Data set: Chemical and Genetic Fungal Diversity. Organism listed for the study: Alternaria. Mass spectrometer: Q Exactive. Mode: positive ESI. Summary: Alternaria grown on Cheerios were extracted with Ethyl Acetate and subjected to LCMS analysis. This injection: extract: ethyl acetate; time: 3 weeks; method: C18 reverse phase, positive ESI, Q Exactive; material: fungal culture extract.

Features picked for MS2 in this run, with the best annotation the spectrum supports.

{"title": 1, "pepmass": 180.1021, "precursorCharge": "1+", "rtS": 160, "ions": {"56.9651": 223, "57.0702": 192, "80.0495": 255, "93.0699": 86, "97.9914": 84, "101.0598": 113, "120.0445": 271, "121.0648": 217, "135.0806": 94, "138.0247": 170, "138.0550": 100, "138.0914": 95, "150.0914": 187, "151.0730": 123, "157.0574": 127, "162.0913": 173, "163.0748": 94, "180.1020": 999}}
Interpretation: Composition C10H14NO2+; not identified further. Estimated probability 0.99.
Peak assignments: 57.0702 = C4H9+ | 80.0495 = C5H6N+ | 93.0699 = C7H9+ | 101.0598 = C5H9O2+ | 120.0445 = C7H6NO+ | 121.0648 = C8H9O+ | 135.0806 = C9H11O+ | 138.0550 = C7H8NO2+ | 138.0914 = C8H12NO+ | 150.0914 = C9H12NO+ | 162.0913 = C10H12NO+ | 163.0748 = C10H11O2+ | 180.1020 = C10H14NO2+ precursor

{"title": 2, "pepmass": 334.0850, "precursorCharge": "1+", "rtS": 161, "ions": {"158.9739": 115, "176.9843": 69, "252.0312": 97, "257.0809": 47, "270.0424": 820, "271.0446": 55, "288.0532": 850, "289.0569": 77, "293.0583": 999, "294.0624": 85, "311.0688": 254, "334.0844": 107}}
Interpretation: No annotation.

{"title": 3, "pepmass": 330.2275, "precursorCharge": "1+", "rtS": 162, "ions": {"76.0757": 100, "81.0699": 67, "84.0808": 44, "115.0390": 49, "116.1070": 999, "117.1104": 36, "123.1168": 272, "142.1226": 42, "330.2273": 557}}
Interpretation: Ion C17H32NO5+, likely [M+H]+ of C17H31NO5; structure open. Likely class: Fatty Acyls. Estimated probability 0.97.
Candidates for C17H31NO5 [M+H]+, with the chance of each: COCCN1C(C)(C)CC(OC(=O)CCCC(=O)O)CC1(C)C (in silico) 0.09 | COCCN1C(C)(C)CC(OC(=O)CCC(=O)OC)CC1(C)C (in silico) 0.06 | something else 0.85
Peak assignments: 76.0757 = C3H10NO+ | 81.0699 = C6H9+ | 84.0808 = C5H10N+ | 115.0390 = C5H7O3+ | 116.1070 = C6H14NO+ | 123.1168 = C9H15+ | 142.1226 = C8H16NO+ | 330.2273 = C17H32NO5+ precursor

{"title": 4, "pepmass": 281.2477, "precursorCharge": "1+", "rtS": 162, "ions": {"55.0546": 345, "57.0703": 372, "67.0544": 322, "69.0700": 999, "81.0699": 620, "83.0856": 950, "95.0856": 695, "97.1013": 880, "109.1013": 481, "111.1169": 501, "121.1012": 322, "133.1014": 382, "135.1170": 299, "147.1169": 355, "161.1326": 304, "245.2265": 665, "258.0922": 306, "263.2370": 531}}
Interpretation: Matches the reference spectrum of FA 18:2: C18H32O2, ion [M+H]+. (fatty acid).
Peak assignments: 57.0703 = C4H9+ | 67.0544 = C5H7+ | 69.0700 = C5H9+ | 81.0699 = C6H9+ | 83.0856 = C6H11+ | 95.0856 = C7H11+ | 97.1013 = C7H13+ | 109.1013 = C8H13+ | 111.1169 = C8H15+ | 121.1012 = C9H13+ | 133.1014 = C10H13+ | 135.1170 = C10H15+ | 147.1169 = C11H15+ | 245.2265 = C18H29+ | 263.2370 = C18H31O+

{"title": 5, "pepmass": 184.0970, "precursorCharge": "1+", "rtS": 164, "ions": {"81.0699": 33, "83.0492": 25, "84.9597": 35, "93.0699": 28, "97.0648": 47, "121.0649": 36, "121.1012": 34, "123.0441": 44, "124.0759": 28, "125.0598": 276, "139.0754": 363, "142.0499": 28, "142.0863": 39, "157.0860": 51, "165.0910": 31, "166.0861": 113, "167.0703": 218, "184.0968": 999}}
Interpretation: Ion C9H14NO3+, likely [M+H]+ of C9H13NO3; structure open. Estimated probability 0.93.
Candidates for C9H13NO3 [M+H]+, with the chance of each: 3-Aipta, CC(=O)C1=C(O)C(C(C)C)NC1=O 0.20 | something else 0.80
Peak assignments: 81.0699 = C6H9+ | 83.0492 = C5H7O+ | 93.0699 = C7H9+ | 97.0648 = C6H9O+ | 121.0649 = C8H9O+ | 123.0441 = C7H7O2+ | 124.0759 = C7H10NO+ | 125.0598 = C7H9O2+ | 139.0754 = C8H11O2+ | 142.0499 = C6H8NO3+ | 142.0863 = C7H12NO2+ | 157.0860 = C8H13O3+ | 166.0861 = C9H12NO2+ | 167.0703 = C9H11O3+ | 184.0968 = C9H14NO3+ precursor

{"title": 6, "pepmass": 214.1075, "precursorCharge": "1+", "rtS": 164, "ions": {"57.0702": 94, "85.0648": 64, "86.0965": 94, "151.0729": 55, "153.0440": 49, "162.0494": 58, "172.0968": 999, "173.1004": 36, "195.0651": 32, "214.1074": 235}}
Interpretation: Composition C10H16NO4+; not identified further. Estimated probability 1.00.
Peak assignments: 57.0702 = C4H9+ | 85.0648 = C5H9O+ | 86.0965 = C5H12N+ | 172.0968 = C8H14NO3+ | 214.1074 = C10H16NO4+ precursor

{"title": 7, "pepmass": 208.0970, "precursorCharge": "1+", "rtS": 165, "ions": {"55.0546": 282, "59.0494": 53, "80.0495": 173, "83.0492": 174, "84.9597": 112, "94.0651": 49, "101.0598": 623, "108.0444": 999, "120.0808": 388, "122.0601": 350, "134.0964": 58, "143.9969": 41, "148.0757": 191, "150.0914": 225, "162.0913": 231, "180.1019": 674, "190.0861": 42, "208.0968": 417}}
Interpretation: Composition C11H14NO3+; not identified further. Estimated probability 0.99.
Candidates, with the chance of each: 5-[2-formyl-5-(hydroxymethyl)pyrrol-1-yl]pentanoic acid, O=Cc1ccc(CO)n1CCCCC(=O)O as [M+H-H2O]+ (in silico) 0.06 | CC(C)C1C(=O)OCc2ccc(C=O)n21 as [M+H]+ 0.06 | CC(CC(=O)O)Cn1c(C=O)ccc1CO as [M+H-H2O]+ (in silico) 0.03 | something else 0.85
Peak assignments: 55.0546 = C4H7+ | 59.0494 = C3H7O+ | 80.0495 = C5H6N+ | 83.0492 = C5H7O+ | 94.0651 = C6H8N+ | 101.0598 = C5H9O2+ | 108.0444 = C6H6NO+ | 120.0808 = C8H10N+ | 122.0601 = C7H8NO+ | 134.0964 = C9H12N+ | 148.0757 = C9H10NO+ | 150.0914 = C9H12NO+ | 162.0913 = C10H12NO+ | 180.1019 = C10H14NO2+ | 190.0861 = C11H12NO2+ | 208.0968 = C11H14NO3+ precursor

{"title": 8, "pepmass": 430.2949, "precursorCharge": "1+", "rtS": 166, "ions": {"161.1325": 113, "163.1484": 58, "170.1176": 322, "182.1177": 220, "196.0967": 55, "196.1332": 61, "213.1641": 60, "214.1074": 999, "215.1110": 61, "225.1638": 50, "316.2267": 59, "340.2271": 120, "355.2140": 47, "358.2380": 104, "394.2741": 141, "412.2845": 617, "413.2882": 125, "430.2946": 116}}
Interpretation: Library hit: CCC(C)c1c(O)c(C(=O)C2C3C(C)CC(C)CC3C=CC2C2(C)OC2C)c(O)n1C; C26H39NO4; [M+H]+.
Peak assignments: 161.1325 = C12H17+ | 163.1484 = C12H19+ | 170.1176 = C9H16NO2+ (piece *c1c(O)c(C(C)CC)n(C)c1O) | 182.1177 = C10H16NO2+ | 196.0967 = C10H14NO3+ (piece *C(=O)c1c(O)c(C(C)CC)n(C)c1O) | 196.1332 = C11H18NO2+ | 213.1641 = C16H21+ | 214.1074 = C10H16NO4+ | 225.1638 = C17H21+ | 316.2267 = C20H30NO2+ | 340.2271 = C22H30NO2+ | 358.2380 = C22H32NO3+ (piece *C1C=CC2CC(C)CC(C)C2C1C(=O)c1c(O)c(C(C)CC)n(C)c1O) | 394.2741 = C26H36NO2+ | 412.2845 = C26H38NO3+ | 430.2946 = C26H40NO4+ precursor

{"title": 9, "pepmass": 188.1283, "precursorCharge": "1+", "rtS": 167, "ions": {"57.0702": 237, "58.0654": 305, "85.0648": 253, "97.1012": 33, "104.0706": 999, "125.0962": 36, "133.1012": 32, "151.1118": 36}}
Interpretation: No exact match. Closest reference: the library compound, CCCCC(=O)NC(CC(C)C)C(=O)O ([M+H]+ 216.1594), shifted by -28.0313 (-C2H4). (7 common, 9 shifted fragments) That gives C9H17NO3 ([M+H]+). The formula is firmer than the structure.
Peak assignments: 57.0702 = C4H9+ | 58.0654 = C3H8N+ | 85.0648 = C5H9O+ | 97.1012 = C7H13+ | 104.0706 = C4H10NO2+ | 125.0962 = C8H13O+

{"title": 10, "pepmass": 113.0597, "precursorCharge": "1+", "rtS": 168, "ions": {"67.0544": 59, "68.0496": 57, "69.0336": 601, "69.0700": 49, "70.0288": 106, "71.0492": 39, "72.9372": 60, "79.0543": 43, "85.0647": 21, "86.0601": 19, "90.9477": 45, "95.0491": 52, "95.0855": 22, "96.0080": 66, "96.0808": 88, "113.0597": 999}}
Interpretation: Composition C6H9O2+; not identified further. Estimated probability 1.00.
Candidates for C6H10O3 [M+H-H2O]+, with the chance of each: (Hydroxyethyl)methacrylate, C=C(C)C(=O)OCCO 0.14 | something else 0.86
Peak assignments: 67.0544 = C5H7+ | 69.0336 = C4H5O+ | 69.0700 = C5H9+ | 71.0492 = C4H7O+ | 95.0491 = C6H7O+ | 113.0597 = C6H9O2+ precursor

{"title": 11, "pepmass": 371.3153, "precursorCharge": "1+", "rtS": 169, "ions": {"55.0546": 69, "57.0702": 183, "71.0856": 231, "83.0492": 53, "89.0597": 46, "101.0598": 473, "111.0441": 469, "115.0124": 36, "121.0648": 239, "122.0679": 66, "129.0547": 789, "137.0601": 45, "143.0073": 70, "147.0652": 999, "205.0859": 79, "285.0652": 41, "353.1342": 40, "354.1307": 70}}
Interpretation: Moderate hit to Di(2-ethylhexyl) adipate, CCCCC(CC)COC(=O)CCCCC(=O)OCC(CC)CCCC; C22H42O4 as [M+H]+. The formula is firmer than the structure. Class: Lipids and lipid-like molecules > Fatty Acyls.
Peak assignments: 55.0546 = C4H7+ | 57.0702 = C4H9+ | 71.0856 = C5H11+ | 101.0598 = C5H9O2+ | 111.0441 = C6H7O2+ | 129.0547 = C6H9O3+ | 147.0652 = C6H11O4+

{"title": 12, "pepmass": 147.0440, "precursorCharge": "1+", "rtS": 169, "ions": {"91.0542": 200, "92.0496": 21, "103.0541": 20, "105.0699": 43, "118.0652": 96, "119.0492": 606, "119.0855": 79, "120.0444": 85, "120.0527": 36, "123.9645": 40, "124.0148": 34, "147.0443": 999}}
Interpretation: Composition C9H7O2+; not identified further. Estimated probability 1.00.
Peak assignments: 91.0542 = C7H7+ | 119.0492 = C8H7O+ | 147.0443 = C9H7O2+ precursor
